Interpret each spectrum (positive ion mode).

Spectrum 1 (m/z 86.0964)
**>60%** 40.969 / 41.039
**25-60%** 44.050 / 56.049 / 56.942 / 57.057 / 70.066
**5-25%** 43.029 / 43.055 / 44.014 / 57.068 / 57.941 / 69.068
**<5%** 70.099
Likely formula C5H11N ([M+H]+, ion C5H12N+).
Peak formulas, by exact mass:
- 56.049 = C3H6N+ loss of C2H6
- 44.050 = C2H6N+ loss of C3H6
- 43.055 = C3H7+ loss of C2H5N
- 41.039 = C3H5+ loss of C2H7N

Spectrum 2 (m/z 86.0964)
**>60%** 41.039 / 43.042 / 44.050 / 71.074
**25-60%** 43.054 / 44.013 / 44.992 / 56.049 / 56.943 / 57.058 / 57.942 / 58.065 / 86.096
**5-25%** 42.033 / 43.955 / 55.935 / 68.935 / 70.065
Likely formula C5H11N ([M+H]+, ion C5H12N+).
Peak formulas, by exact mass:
- 86.096 = C5H12N+ precursor
- 70.065 = C4H8N+ loss of CH4
- 58.065 = C3H8N+ loss of C2H4
- 56.049 = C3H6N+ loss of C2H6
- 44.050 = C2H6N+ loss of C3H6
- 43.054 = C3H7+ loss of C2H5N
- 42.033 = C2H4N+ loss of C3H8
- 41.039 = C3H5+ loss of C2H7N

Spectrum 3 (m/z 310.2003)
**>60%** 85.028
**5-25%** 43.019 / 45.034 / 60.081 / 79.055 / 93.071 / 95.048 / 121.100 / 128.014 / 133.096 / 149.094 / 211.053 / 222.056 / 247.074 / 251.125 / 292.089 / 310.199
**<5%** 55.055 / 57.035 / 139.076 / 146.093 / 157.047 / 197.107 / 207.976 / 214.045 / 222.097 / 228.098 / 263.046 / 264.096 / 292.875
Ion formula C17H28NO4+; adduct and structure open. Likely class: Fatty Acyls.
Peak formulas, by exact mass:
- 310.199 = C17H28NO4+ precursor
- 95.048 = C6H7O+
- 85.028 = C4H5O2+
- 60.081 = C3H10N+
- 45.034 = C2H5O+
- 43.019 = C2H3O+

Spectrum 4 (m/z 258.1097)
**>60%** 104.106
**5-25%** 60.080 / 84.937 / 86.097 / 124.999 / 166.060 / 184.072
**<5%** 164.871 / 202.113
Putatively Glycero-3-phosphocholine (C8H20NO6P, [M+H]+): C[N+](C)(C)CCOP(=O)([O-])OCC(O)CO.
Peak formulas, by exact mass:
- 184.072 = C5H15NO4P+ loss of C3H6O2
- 124.999 = C2H6O4P+
- 104.106 = C5H14NO+
- 86.097 = C5H12N+
- 60.080 = C3H10N+

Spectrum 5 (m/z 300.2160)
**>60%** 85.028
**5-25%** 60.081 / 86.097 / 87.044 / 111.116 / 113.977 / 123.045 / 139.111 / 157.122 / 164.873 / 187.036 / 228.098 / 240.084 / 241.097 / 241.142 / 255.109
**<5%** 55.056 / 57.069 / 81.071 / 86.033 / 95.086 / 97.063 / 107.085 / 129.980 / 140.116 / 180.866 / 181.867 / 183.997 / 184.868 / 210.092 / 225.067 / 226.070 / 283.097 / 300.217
Fragments are those of a acylcarnitine. Mass fits CAR 9:1, C16H29NO4, as [M+H]+.
Peak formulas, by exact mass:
- 300.217 = C16H30NO4+ precursor
- 241.142 = C13H21O4+ loss of C3H9N
- 157.122 = C9H17O2+
- 139.111 = C9H15O+
- 123.045 = C7H7O2+
- 111.116 = C8H15+
- 95.086 = C7H11+
- 87.044 = C4H7O2+
- 86.097 = C5H12N+
- 85.028 = C4H5O2+
- 60.081 = C3H10N+

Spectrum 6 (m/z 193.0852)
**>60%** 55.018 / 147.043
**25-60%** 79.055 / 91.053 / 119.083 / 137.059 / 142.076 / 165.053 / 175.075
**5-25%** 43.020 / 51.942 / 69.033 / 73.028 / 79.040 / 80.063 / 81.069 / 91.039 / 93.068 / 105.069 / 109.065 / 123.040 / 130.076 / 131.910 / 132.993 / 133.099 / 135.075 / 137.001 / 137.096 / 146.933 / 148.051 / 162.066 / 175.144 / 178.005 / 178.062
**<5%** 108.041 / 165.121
Ion formula C11H13O3+; adduct and structure open.
Peak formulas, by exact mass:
- 178.062 = C10H10O3+•
- 175.075 = C11H11O2+ loss of H2O
- 165.053 = C9H9O3+ loss of C2H4
- 148.051 = C9H8O2+•
- 147.043 = C9H7O2+ loss of C2H6O
- 137.096 = C9H13O+ loss of C2O2
- 137.059 = C8H9O2+ loss of C3H4O
- 109.065 = C7H9O+ loss of C4H4O2
- 105.069 = C8H9+ loss of C3H4O3
- 91.053 = C7H7+
- 91.039 = C3H7O3+
- 73.028 = C3H5O2+
- 69.033 = C4H5O+
- 55.018 = C3H3O+
Chance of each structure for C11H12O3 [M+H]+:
- Ethyl 3-phenylglycidate, CCOC(=O)C1OC1c1ccccc1: 0.20
- 5-methyl-3,4-dihydro-2H-chromene-6-carboxylic acid, Cc1c(C(=O)O)ccc2c1CCCO2: 0.03
- none of these: 0.77

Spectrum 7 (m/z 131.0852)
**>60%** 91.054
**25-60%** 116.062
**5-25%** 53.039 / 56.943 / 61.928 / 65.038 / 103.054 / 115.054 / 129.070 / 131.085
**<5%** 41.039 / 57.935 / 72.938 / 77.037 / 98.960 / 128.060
Ion formula C10H11+; adduct and structure open.
Peak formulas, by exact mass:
- 131.085 = C10H11+ precursor
- 116.062 = C9H8+•
- 115.054 = C9H7+ loss of CH4
- 103.054 = C8H7+ loss of C2H4
- 91.054 = C7H7+ loss of C3H4
- 65.038 = C5H5+ loss of C5H6
- 53.039 = C4H5+ loss of C6H6
- 41.039 = C3H5+ loss of C7H6

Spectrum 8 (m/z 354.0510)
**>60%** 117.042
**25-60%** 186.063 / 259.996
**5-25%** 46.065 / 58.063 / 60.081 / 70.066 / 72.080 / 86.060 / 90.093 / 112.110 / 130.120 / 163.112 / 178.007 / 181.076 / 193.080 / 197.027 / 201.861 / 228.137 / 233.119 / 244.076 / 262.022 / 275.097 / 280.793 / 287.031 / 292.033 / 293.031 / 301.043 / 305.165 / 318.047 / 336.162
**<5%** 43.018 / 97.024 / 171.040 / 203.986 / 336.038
C15H13N3O4S, seen as [M+Na]+; assigned to Piroxicam, CN1C(C(=O)Nc2ccccn2)=C(O)c2ccccc2S1(=O)=O.
Peak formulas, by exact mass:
- 292.033 = C13H7N3NaO4+ loss of C2H6S
- 186.063 = C8H9N3NaO+
- 181.076 = C12H9N2+
- 178.007 = C7H4N3OS+
- 171.040 = C6H7N2O4+
- 117.042 = C5H6N2Na+
- 86.060 = C4H8NO+
- 70.066 = C4H8N+
- 43.018 = C2H3O+
Chance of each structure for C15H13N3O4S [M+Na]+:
- Piroxicam, CN1C(C(=O)Nc2ccccn2)=C(O)c2ccccc2S1(=O)=O: 1.00
- none of these: 0.00

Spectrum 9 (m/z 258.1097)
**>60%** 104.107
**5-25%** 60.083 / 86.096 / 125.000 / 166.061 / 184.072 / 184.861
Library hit: Glycero-3-phosphocholine; C8H20NO6P; [M+H]+; C(O)(CO)COP(=O)([O-])OCC[N+](C)(C)C. Isomers are not excluded.
Peak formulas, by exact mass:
- 184.072 = C5H15NO4P+ loss of C3H6O2
- 125.000 = C2H6O4P+
- 104.107 = C5H14NO+
- 86.096 = C5H12N+

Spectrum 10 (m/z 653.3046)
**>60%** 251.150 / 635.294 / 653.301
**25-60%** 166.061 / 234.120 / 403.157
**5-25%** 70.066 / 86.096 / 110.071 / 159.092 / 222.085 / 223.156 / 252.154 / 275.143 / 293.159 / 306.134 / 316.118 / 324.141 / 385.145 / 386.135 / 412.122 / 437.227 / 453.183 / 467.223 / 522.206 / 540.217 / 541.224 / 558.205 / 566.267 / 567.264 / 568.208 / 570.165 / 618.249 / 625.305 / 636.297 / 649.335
Likely formula C31H40N8O8 ([M+H]+, ion C31H41N8O8+). Likely class: Carboxylic acids and derivatives.
Peak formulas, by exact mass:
- 653.301 = C31H41N8O8+ precursor
- 635.294 = C31H39N8O7+ loss of H2O
- 540.217 = C25H30N7O7+
- 467.223 = C20H31N6O7+
- 453.183 = C17H25N8O7+
- 412.122 = C14H18N7O8+
- 403.157 = C14H23N6O8+
- 385.145 = C14H21N6O7+
- 275.143 = C20H19O+
- 251.150 = C12H19N4O2+
- 166.061 = C7H8N3O2+
- 159.092 = C10H11N2+
- 110.071 = C5H8N3+
- 86.096 = C5H12N+
- 70.066 = C4H8N+
Chance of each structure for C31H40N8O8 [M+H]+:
- CCC(C)C1NC(=O)C(Cc2cnc[nH]2)NC(=O)C(Cc2c[nH]c3ccccc23)NC(=O)C(CCC(=O)O)NC(=O)C(CO)NC1=O (in silico): 0.11
- CC(C)CC1NC(=O)C(Cc2cnc[nH]2)NC(=O)C(Cc2c[nH]c3ccccc23)NC(=O)C(CCC(=O)O)NC(=O)C(CO)NC1=O (in silico): 0.05
- none of these: 0.84

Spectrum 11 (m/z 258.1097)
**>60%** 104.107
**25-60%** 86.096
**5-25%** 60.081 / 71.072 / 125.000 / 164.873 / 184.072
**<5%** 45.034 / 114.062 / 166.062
Neutral formula C8H20NO6P ([M+H]+); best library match Glycero-3-phosphocholine, SMILES C[N+](C)(C)CCOP(=O)([O-])OCC(O)CO.
Peak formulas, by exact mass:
- 184.072 = C5H15NO4P+ loss of C3H6O2
- 166.062 = C5H13NO3P+ loss of C3H8O3
- 125.000 = C2H6O4P+
- 104.107 = C5H14NO+
- 86.096 = C5H12N+
- 60.081 = C3H10N+
- 45.034 = C2H5O+

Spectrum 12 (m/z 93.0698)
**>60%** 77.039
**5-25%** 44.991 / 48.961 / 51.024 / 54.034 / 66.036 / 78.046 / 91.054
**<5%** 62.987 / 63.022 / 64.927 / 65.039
Ion formula C7H9+; adduct and structure open.
Peak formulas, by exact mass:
- 78.046 = C6H6+•
- 77.039 = C6H5+ loss of CH4
- 65.039 = C5H5+ loss of C2H4
- 63.022 = C5H3+ loss of C2H6

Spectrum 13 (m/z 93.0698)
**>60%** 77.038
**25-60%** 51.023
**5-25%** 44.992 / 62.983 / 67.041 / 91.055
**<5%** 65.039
Ion formula C7H9+; adduct and structure open.
Peak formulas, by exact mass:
- 77.038 = C6H5+ loss of CH4
- 65.039 = C5H5+ loss of C2H4
- 51.023 = C4H3+ loss of C3H6

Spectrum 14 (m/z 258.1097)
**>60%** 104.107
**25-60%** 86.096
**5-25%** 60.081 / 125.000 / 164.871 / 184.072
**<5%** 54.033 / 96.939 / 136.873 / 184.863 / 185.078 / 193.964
Level 3: C8H21NO6P | [M]+ | Glycero-3-phosphocholine or isomer | C(COP(=O)(O)OCC(O)CO)[N+](C)(C)C. Compound class: Glycerophospholipids.
Peak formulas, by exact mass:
- 184.072 = C5H15NO4P+ loss of C3H6O2
- 125.000 = C2H6O4P+
- 104.107 = C5H14NO+
- 86.096 = C5H12N+
- 60.081 = C3H10N+

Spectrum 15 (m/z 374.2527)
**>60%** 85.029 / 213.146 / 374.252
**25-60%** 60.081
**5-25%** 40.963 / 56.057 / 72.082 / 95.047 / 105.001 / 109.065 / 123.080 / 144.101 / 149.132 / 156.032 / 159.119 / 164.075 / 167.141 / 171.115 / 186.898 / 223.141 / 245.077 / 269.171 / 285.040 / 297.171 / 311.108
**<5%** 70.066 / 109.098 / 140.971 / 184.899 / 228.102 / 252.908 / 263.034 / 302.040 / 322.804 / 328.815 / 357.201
Level 3: CAR 12:1;O2 | C19H35NO6 | [M+H]+.
Peak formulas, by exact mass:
- 374.252 = C19H36NO6+ precursor
- 149.132 = C11H17+
- 144.101 = C7H14NO2+
- 123.080 = C8H11O+
- 109.065 = C7H9O+
- 85.029 = C4H5O2+
- 60.081 = C3H10N+

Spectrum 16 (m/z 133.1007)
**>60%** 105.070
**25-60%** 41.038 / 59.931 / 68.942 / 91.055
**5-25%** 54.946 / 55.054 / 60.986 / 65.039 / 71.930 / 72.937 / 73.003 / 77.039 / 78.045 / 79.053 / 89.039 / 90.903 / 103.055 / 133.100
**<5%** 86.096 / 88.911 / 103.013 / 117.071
Ion formula C10H13+; adduct and structure open.
Peak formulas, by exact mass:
- 133.100 = C10H13+ precursor
- 105.070 = C8H9+ loss of C2H4
- 103.055 = C8H7+ loss of C2H6
- 91.055 = C7H7+ loss of C3H6
- 89.039 = C7H5+ loss of C3H8
- 77.039 = C6H5+ loss of C4H8
- 65.039 = C5H5+ loss of C5H8
- 55.054 = C4H7+ loss of C6H6
- 41.038 = C3H5+ loss of C7H8

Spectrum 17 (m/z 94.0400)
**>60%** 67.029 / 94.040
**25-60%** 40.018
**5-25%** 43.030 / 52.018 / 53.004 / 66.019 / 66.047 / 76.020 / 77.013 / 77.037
Likely formula C4H3N3 ([M+H]+, ion C4H4N3+).
Peak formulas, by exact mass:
- 94.040 = C4H4N3+ precursor
- 77.013 = C4HN2+ loss of NH3
- 67.029 = C3H3N2+ loss of HCN
- 52.018 = C3H2N+ loss of CH2N2
- 40.018 = C2H2N+ loss of C2H2N2
Chance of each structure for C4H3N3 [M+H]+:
- 1H-imidazole-5-carbonitrile, N#Cc1cnc[nH]1: 0.08
- 2-(aminomethylidene)propanedinitrile, N#CC(C#N)=CN: 0.07
- none of these: 0.85

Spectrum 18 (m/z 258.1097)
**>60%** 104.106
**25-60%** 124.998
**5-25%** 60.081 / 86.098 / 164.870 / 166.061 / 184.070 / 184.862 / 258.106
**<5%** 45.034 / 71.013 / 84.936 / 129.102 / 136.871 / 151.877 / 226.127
C8H20NO6P, seen as [M+H]+. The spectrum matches Glycero-3-phosphocholine, C[N+](C)(C)CCOP(=O)([O-])OCC(O)CO (MSI level 2). Class: Glycerophospholipids.
Peak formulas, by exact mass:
- 104.106 = C5H14NO+
- 60.081 = C3H10N+
- 45.034 = C2H5O+

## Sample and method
Sample origin: Homo sapiens
MS platform: 6545 Q-TOF LC/MS
Dataset: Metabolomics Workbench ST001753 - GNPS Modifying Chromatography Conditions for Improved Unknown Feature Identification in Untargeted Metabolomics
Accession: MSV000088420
